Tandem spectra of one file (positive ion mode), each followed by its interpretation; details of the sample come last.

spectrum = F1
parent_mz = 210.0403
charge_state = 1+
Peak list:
53.038   4
67.018   4
68.013   10 "C3H2NO+"
80.049   13 "C5H6N+"
81.033   12 "C5H5O+"
95.013   4
98.060   7
108.044   42 "C6H6NO+"
109.028   7 "C6H5O2+"
124.039   4 "C6H6NO2+ (loss of C3H2O3)"
126.055   55 "C6H8NO2+ (loss of C3O3)"
136.039   100 "C7H6NO2+ (loss of C2H2O3)"
153.042   3
154.050   17 "C7H8NO3+ (loss of C2O2)"
164.034   57 "C8H6NO3+ (loss of CH2O2)"
//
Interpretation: C9H8NO5+; most likely C9H7NO5 as [M+H]+. No structure assigned.

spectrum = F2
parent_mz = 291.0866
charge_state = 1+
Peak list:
95.049   3 "C6H7O+"
119.049   6 "C8H7O+"
123.044   57 "C7H7O2+"
139.039   100 "C7H7O3+"
147.044   25 "C9H7O2+"
161.060   12 "C10H9O2+"
165.054   5 "C9H9O3+"
179.070   6 "C10H11O3+"
207.065   8 "C11H11O4+ (loss of C4H4O2)"
//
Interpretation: epicatechin, C15H14O6, [M+H]+, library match (level 2). SMILES Oc1cc(O)c2c(c1)OC(c1ccc(O)c(O)c1)C(O)C2 The isomer 3`,4,4`,5,7-Pentahydroxyflavan (Oc1cc(O)c2c(c1)OC(c1ccc(O)c(O)c1)CC2O) fits about as well. Compound class: Flavonoids.

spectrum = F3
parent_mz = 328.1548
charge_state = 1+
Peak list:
58.065   12 "C3H8N+"
223.075   9 "C15H11O2+"
233.060   6 "C16H9O2+ (loss of C3H13NO2)"
251.070   100 "C16H11O3+ (loss of C3H11NO)"
268.073   5
283.096   65 "C17H15O4+ (loss of C2H7N)"
//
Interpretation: Level 3: related to the [M]+ ion of Magnoflorine, COc1ccc2c(c1O)-c1c(O)c(OC)cc3c1C(C2)[N+](C)(C)CC3, with -CH2 (-14.0157 Da). That gives C19H22NO4+. The scaffold is a hypothesis.

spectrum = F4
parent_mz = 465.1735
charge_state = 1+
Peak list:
185.042   4 "C6H10NaO5+"
303.120   100 "C15H20NaO5+"
465.172   12 "C21H30NaO10+ precursor"
//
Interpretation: C21H30NaO10+; most likely C21H30O10 as [M+Na]+. No structure assigned.

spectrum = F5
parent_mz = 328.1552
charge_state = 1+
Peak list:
58.065   60 "C3H8N+"
223.075   9 "C15H11O2+"
233.060   6 "C16H9O2+ (loss of C3H13NO2)"
251.070   100 "C16H11O3+ (loss of C3H11NO)"
268.073   10 "C16H12O4+•"
283.097   96 "C17H15O4+ (loss of C2H7N)"
285.113   8
328.155   30 "C19H22NO4+ precursor"
//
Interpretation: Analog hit: Magnoflorine | COc1ccc2c(c1O)-c1c(O)c(OC)cc3c1C(C2)[N+](C)(C)CC3 | [M]+ | delta -14.0157 | -CH2. Ion formula C19H22NO4+. Reads as one CH2 fewer (demethylated form or lower homolog). The formula is firmer than the structure.

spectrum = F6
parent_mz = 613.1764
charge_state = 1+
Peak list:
121.028   100 "C7H5O2+"
163.039   25 "C9H7O3+"
217.049   13 "C12H9O4+"
231.029   16 "C12H7O5+"
259.060   15 "C14H11O5+"
261.039   22 "C13H9O6+"
273.039   14 "C14H9O6+"
285.039   16 "C15H9O6+"
291.050   19 "C14H11O7+"
303.050   13 "C15H11O7+"
313.071   13 "C17H13O6+"
325.071   20 "C18H13O6+"
327.050   15 "C17H11O7+"
337.070   19 "C19H13O6+"
339.070   16 "C15H15O9+"
345.061   16 "C17H13O8+"
379.082   19
391.082   13
//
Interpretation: C27H33O16+; most likely C27H32O16 as [M+H]+. No structure assigned.
Possible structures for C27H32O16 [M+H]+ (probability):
- 0.48 O=C(CC(=O)c1c(O)c(C2OC(CO)C(O)C(O)C2O)c(O)c(C2OC(CO)C(O)C(O)C2O)c1O)c1ccc(O)cc1
- 0.11 O=C1CC(O)(c2ccc(O)cc2)Oc2c1c(O)c(C1OC(CO)C(O)C(O)C1O)c(O)c2C1OC(CO)C(O)C(O)C1O
- 0.41 none of these

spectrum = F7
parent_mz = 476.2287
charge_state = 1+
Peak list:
58.065   100 "C3H8N+"
107.049   14 "C7H7O+"
175.075   6 "C11H11O2+"
234.226   4
237.091   4 "C16H13O2+"
269.117   41 "C17H17O3+"
271.133   7 "C17H19O3+"
314.175   45 "C19H24NO3+"
350.133   4
476.228   76 "C25H34NO8+ precursor"
//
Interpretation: Composition C25H34NO8+; not identified further.

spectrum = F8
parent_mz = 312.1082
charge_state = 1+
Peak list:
119.049   4
121.065   13 "C8H9O+"
137.060   100 "C8H9O2+"
138.063   9
154.086   35 "C8H12NO2+"
155.089   3
//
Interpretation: Best ion formula, uncertain: C14H18NO7+.

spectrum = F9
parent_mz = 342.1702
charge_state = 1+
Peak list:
58.065   100 "C3H8N+"
97.028   4 "C5H5O2+"
139.039   6 "C7H7O3+"
188.107   7 "C12H14NO+"
189.115   24 "C12H15NO+•"
206.118   3
220.133   16 "C13H18NO2+"
//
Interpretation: Composition C20H24NO4+; not identified further.

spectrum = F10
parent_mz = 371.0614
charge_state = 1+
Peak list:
69.033   6 "C4H5O+"
83.012   4 "C4H3O2+"
101.023   5 "C4H5O3+"
101.059   4 "C5H9O2+"
107.049   4
111.007   6 "C5H3O3+"
111.044   5 "C6H7O2+"
113.023   5 "C5H5O3+"
123.044   45 "C7H7O2+"
133.028   16 "C8H5O2+"
135.044   7 "C8H7O2+"
151.039   14 "C8H7O3+"
161.023   32 "C9H5O3+"
163.039   4
179.034   100 "C9H7O4+"
187.038   4 "C11H7O3+"
189.054   8 "C11H9O3+"
233.044   4
//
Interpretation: Composition C15H15O11+; not identified further.

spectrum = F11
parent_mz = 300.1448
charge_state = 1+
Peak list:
57.033   6 "C3H5O+"
73.028   4 "C3H5O2+"
75.044   31 "C3H7O2+"
91.054   7 "C7H7+"
119.049   5 "C8H7O+"
137.059   100 "C8H9O2+"
//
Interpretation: Composition C14H22NO6+; not identified further.

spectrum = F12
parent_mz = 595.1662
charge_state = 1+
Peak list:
295.061   37 "C17H11O5+"
307.060   32 "C18H11O5+"
325.071   100 "C18H13O6+"
337.071   66 "C19H13O6+"
349.071   36
355.081   33 "C19H15O7+"
361.071   17
379.082   83
391.082   44
403.082   41
409.092   49
421.092   37
427.102   27 "C22H19O9+"
439.103   30
445.092   11 "C25H17O8+"
457.109   19
463.103   12 "C25H19O9+"
481.114   15 "C25H21O10+"
//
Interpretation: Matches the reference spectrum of Vicenin 2. Formula C27H30O15, ion [M+H]+, structure O=c1cc(-c2ccc(O)cc2)oc2c(C3OC(CO)C(O)C(O)C3O)c(O)c(C3OC(CO)C(O)C(O)C3O)c(O)c12. Compound class: Phenylpropanoids and polyketides > Flavonoids.

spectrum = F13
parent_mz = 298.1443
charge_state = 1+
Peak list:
58.065   4
107.049   4 "C7H7O+"
121.064   4 "C8H9O+"
176.070   5 "C10H10NO2+"
177.079   4
191.094   100 "C11H13NO2+•"
192.102   5 "C11H14NO2+"
//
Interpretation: C18H20NO3+; most likely C18H20NO3 as [M]+. No structure assigned.
Possible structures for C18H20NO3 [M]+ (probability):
- 0.50 C[N+]1(C)C=Cc2cc(O)c(O)cc2C1Cc1ccc(O)cc1
- 0.50 none of these

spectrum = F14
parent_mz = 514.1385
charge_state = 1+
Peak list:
85.028   4
107.049   21 "C7H7O+"
123.044   5 "C7H7O2+"
161.059   13 "C10H9O2+"
164.070   7 "C9H10NO2+"
255.101   68 "C16H15O3+"
272.128   72 "C16H18NO3+"
434.180   100 "C22H28NO8+ (loss of SO3)"
//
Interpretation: C22H28NO11S+; most likely C22H27NO11S as [M+H]+. No structure assigned.

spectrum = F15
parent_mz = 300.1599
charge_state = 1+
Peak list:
58.065   100 "C3H8N+"
107.049   47 "C7H7O+"
108.052   20
109.054   5
121.064   7 "C8H9O+"
122.068   5
137.060   6 "C8H9O2+"
146.036   5
161.060   8 "C10H9O2+"
178.080   4
179.085   5 "C14H11+"
191.094   34 "C11H13NO2+•"
192.097   72
193.101   86 "C15H13+"
194.107   24
197.891   8
255.099   8
300.159   16 "C18H22NO3+ precursor"
//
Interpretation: Composition C18H22NO3+; not identified further.
Possible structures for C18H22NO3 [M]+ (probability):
- 0.45 C[N+]1(C)CCc2cc(O)c(O)cc2C1Cc1ccc(O)cc1
- 0.03 COc1cc2c(cc1O)C(c1ccc(O)cc1)[N+](C)(C)CC2 (in silico)
- 0.52 none of these

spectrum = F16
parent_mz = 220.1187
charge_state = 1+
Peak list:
43.018   28 "C2H3O+"
55.934   6
57.070   24 "C4H9+"
59.049   11 "C3H7O+"
67.054   16 "C5H7+"
69.070   12 "C5H9+"
70.028   19 "C3H4NO+"
72.044   21 "C3H6NO+"
73.028   8 "C3H5O2+"
85.065   22 "C5H9O+"
90.055   100 "C3H8NO2+"
95.049   13 "C6H7O+"
98.023   30 "C4H4NO2+"
116.034   14 "C4H6NO3+"
124.075   36 "C7H10NO+ (loss of C2H8O4)"
142.086   14 "C7H12NO2+ (loss of C2H6O3)"
196.903   9
196.935   21
//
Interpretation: C9H17NO5, seen as [M+H]+. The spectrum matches pantothenic acid, C(=O)(NCCC(=O)O)C(O)C(C)(C)CO (MSI level 2).

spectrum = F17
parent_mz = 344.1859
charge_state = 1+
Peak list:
58.065   100 "C3H8N+"
87.043   3
89.059   63
123.044   27 "C7H7O2+"
133.085   16
137.059   6 "C8H9O2+"
151.075   6 "C9H11O2+"
161.059   3
189.091   19 "C12H13O2+"
207.125   4
284.104   3
299.128   14 "C18H19O4+ (loss of C2H7N)"
344.186   22 "C20H26NO4+ precursor"
//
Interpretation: Composition C20H26NO4+; not identified further. Class: Isoquinolines and derivatives.

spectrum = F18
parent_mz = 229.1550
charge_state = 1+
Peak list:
103.054   3
119.049   4
121.065   57 "C8H9O+"
122.068   5
137.060   100 "C8H9O2+ (loss of C3H12N2O)"
138.063   9
138.091   8 "C8H12NO+ (loss of C3H9NO2)"
154.086   32 "C8H12NO2+ (loss of C3H9NO)"
174.124   3
180.102   9 "C10H14NO2+ (loss of CH7NO)"
//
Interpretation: Formula C11H20N2O3 ([M+H]+), rings plus double bonds: 3. No structure assigned.

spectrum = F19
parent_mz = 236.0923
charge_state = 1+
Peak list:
162.055   7 "C9H8NO2+ (loss of C3H6O2)"
190.086   9 "C11H12NO2+ (loss of CH2O2)"
218.081   100 "C12H12NO3+ (loss of H2O)"
236.092   13 "C12H14NO4+ precursor"
//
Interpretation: Composition C12H14NO4+; not identified further.

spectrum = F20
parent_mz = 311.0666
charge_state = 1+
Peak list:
148.039   11 "C8H6NO2+"
209.071   10 "C13H9N2O+"
210.054   6 "C13H8NO2+"
227.081   12 "C13H11N2O2+ (loss of C3O3)"
237.065   60 "C14H9N2O2+ (loss of C2H2O3)"
238.049   17 "C14H8NO3+ (loss of C2H3NO2)"
240.065   4
247.049   6
255.076   40 "C14H11N2O3+ (loss of C2O2)"
265.060   100 "C15H9N2O3+ (loss of CH2O2)"
266.044   6 "C15H8NO4+ (loss of CH3NO)"
267.053   14 "C15H9NO4+•"
268.061   5 "C15H10NO4+ (loss of HNCO)"
275.044   5
282.062   7
283.071   60 "C15H11N2O4+ (loss of CO)"
293.056   40 "C16H9N2O4+ (loss of H2O)"
311.066   97 "C16H11N2O5+ precursor"
//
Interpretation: C16H11N2O5+; most likely C16H10N2O5 as [M+H]+. No structure assigned.

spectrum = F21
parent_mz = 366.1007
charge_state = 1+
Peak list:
107.049   91 "C7H7O+"
137.059   14 "C8H9O2+"
143.048   8 "C10H7O+"
145.064   13 "C10H9O+"
151.074   4
175.075   30 "C11H11O2+"
187.006   4
209.096   8 "C15H13O+"
237.091   38 "C16H13O2+"
238.737   3
269.117   100 "C17H17O3+ (loss of H3NO3S)"
286.144   9 "C17H20NO3+ (loss of SO3)"
//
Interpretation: Composition C17H20NO6S+; not identified further. Class: Isoquinolines and derivatives.

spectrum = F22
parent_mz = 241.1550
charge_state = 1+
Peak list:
47.069   1
55.934   2
58.065   31 "C3H8N+"
70.065   4 "C4H8N+"
84.080   13 "C5H10N+"
88.952   2
128.107   8 "C7H14NO+"
144.102   3 "C7H14NO2+ (loss of C5H7NO)"
168.101   2 "C9H14NO2+ (loss of C3H7NO)"
194.943   2
196.097   13 "C10H14NO3+ (loss of C2H7N)"
197.997   4
239.134   1
241.155   100 "C12H21N2O3+ precursor"
//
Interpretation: Composition C12H21N2O3+; not identified further. Class: Carboxylic acids and derivatives.
Possible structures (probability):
- 0.30 N,N-dimethyl-prolyl-proline, C[N+]1(C)CCCC1C(=O)N1CCCC1C(=O)O as [M]+
- 0.03 CN(C)CCC=CC(=O)N1CCCC1C(=O)O as [M+H]+ (in silico)
- 0.67 none of these

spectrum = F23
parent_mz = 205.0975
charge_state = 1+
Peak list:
117.070   4 "C9H9+ (loss of C2H4N2O2)"
118.065   55 "C8H8N+ (loss of C3H5NO2)"
130.065   4 "C9H8N+ indolylmethyl (quinolinium)"
132.081   14 "C9H10N+ (loss of C2H3NO2)"
142.065   6 "C10H8N+ (loss of CH5NO2)"
143.073   8
144.081   27 "C10H10N+ (loss of CH3NO2)"
146.060   100 "C9H8NO+ (loss of C2H5NO)"
159.092   9 "C10H11N2+ tryptophan immonium"
170.060   10 "C11H8NO+ (loss of H2O + NH3)"
188.071   9 "C11H10NO2+ (loss of NH3)"
//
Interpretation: Level 2: Tryptophan | C11H12N2O2 | [M+H]+ | NC(Cc1c[nH]c2ccccc12)C(=O)O. (Organoheterocyclic compounds > Indoles and derivatives).

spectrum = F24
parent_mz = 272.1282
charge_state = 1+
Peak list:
107.049   100 "C7H7O+ hydroxybenzyl"
115.054   6 "C9H7+"
121.065   3 "C8H9O+"
123.044   10 "C7H7O2+"
143.049   18 "C10H7O+"
145.065   10 "C10H9O+"
161.060   16 "C10H9O2+"
164.071   5 "C9H10NO2+"
209.096   6 "C15H13O+ (loss of CH5NO2)"
237.091   6 "C16H13O2+ (loss of H2O + NH3)"
255.101   18 "C16H15O3+ (loss of NH3)"
//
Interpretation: Higenamine, C16H17NO3, [M+H]+, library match (level 2). SMILES Oc1ccc(CC2NCCc3cc(O)c(O)cc32)cc1. Belongs to Isoquinolines and derivatives.

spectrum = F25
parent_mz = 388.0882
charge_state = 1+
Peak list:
73.028   10 "C3H5O2+"
77.039   4
83.013   6 "C4H3O2+"
85.028   4
95.049   3
101.023   18 "C4H5O3+"
105.033   13 "C7H5O+"
107.049   11 "C7H7O+"
111.008   6 "C5H3O3+"
123.044   94 "C7H7O2+"
129.018   6 "C5H5O4+"
133.028   100 "C8H5O2+"
135.044   6 "C8H7O2+"
151.039   14 "C8H7O3+"
161.023   27 "C9H5O3+"
163.039   4
179.034   100 "C9H7O4+"
189.054   3
//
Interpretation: Composition C15H18NO11+; not identified further.

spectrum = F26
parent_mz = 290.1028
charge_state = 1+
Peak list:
91.054   7 "C7H7+"
119.049   6 "C8H7O+"
137.023   100 "C7H5O3+"
137.059   97 "C8H9O2+"
154.086   5 "C8H12NO2+"
//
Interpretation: Composition C15H16NO5+; not identified further.

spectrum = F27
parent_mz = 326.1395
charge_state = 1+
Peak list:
58.065   100 "C3H8N+"
298.144   3
//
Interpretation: Composition C19H20NO4+; not identified further.

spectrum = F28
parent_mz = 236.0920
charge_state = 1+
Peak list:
162.055   5 "C9H8NO2+ (loss of C3H6O2)"
184.942   4
190.086   10 "C11H12NO2+ (loss of CH2O2)"
218.081   100 "C12H12NO3+ (loss of H2O)"
236.092   14 "C12H14NO4+ precursor"
//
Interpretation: C12H14NO4+; most likely C12H13NO4 as [M+H]+. No structure assigned.

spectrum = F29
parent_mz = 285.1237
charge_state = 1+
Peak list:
91.054   5 "C7H7+"
119.049   6 "C8H7O+"
123.044   100 "C7H7O2+"
146.060   92 "C9H8NO+"
148.039   5 "C8H6NO2+"
149.047   7
194.097   3
222.092   19 "C15H12NO+ (loss of CH5NO2)"
240.102   12 "C15H14NO2+ (loss of CH3NO)"
250.086   44 "C16H12NO2+ (loss of H2O + NH3)"
268.097   53 "C16H14NO3+ (loss of NH3)"
//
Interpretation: Composition C16H17N2O3+; not identified further.
